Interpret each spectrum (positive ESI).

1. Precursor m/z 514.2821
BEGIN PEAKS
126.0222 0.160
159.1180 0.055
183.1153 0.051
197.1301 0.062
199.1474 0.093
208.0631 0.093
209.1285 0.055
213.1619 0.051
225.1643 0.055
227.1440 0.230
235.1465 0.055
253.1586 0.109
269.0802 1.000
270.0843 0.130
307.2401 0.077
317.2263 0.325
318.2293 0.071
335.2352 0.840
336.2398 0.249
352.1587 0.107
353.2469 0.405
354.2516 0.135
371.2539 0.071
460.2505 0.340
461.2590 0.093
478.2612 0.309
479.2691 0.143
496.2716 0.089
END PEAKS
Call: Ion formula C26H44NO7S+; adduct and structure open. Likely class: Steroids and steroid derivatives. It comes off at 4.6 min.
Possible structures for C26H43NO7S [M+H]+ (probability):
- 39% 7-oxo-taurodeoxycholate, CC(CCC(=O)NCCS(=O)(=O)O)C1CCC2C3C(=O)CC4CC(O)CCC4(C)C3CC(O)C12C
- 61% none of these
Peaks:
- m/z 496.2716 C26H42NO6S+ loss of H2O
- m/z 479.2691 C26H41NO5S+•
- m/z 478.2612 C26H40NO5S+ loss of 2 H2O
- m/z 460.2505 C26H38NO4S+ loss of 3 H2O
- m/z 353.2469 C24H33O2+ loss of C2H11NO5S
- m/z 335.2352 C24H31O+ loss of C2H13NO6S
- m/z 317.2263 C24H29+ loss of C2H15NO7S
- m/z 307.2401 C23H31+
- m/z 269.0802 C16H13O4+
- m/z 253.1586 C18H21O+
- m/z 235.1465 C18H19+
- m/z 208.0631 C7H14NO4S+
- m/z 199.1474 C15H19+
- m/z 126.0222 C2H8NO3S+

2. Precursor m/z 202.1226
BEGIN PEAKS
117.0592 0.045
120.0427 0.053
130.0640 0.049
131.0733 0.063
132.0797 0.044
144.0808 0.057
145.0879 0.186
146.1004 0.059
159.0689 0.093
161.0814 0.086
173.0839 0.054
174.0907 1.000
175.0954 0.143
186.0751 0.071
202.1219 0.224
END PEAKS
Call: Likely formula C13H15NO ([M+H]+, ion C13H16NO+). Likely class: Quinolines and derivatives. It comes off at 4.6 min.
Possible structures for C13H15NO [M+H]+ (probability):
- 39% 6-ethoxy-2,4-dimethylquinoline, CCOc1ccc2nc(C)cc(C)c2c1
- 61% none of these
Peaks:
- m/z 202.1219 precursor
- m/z 174.0907 C11H12NO+ loss of C2H4
- m/z 145.0879 C10H11N+•
- m/z 144.0808 C10H10N+ loss of C3H6O
- m/z 132.0797 C9H10N+ loss of C4H6O
- m/z 130.0640 C9H8N+ loss of C4H8O

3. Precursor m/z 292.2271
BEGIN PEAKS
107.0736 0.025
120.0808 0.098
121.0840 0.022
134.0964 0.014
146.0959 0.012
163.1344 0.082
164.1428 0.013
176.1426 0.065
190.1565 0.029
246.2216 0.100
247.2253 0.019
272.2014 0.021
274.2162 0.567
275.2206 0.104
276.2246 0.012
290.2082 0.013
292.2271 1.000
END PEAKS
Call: Likely formula C18H29NO2 ([M+H]+, ion C18H30NO2+). It comes off at 4.8 min.
Peaks:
- m/z 292.2271 precursor
- m/z 274.2162 C18H28NO+ loss of H2O
- m/z 246.2216 C17H28N+ loss of CH2O2
- m/z 176.1426 C12H18N+ loss of C6H12O2
- m/z 163.1344 C11H17N+•
- m/z 120.0808 C8H10N+ loss of C10H20O2

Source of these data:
Source given for the study: food metagenome
Mass spectrometer: maXis
Preparation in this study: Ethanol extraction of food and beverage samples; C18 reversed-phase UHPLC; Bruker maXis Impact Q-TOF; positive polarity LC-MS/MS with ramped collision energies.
Material: food and beverage
Method: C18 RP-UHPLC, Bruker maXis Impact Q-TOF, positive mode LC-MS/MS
Extract: ethanol
Title: Global Foodomics dataset 3500
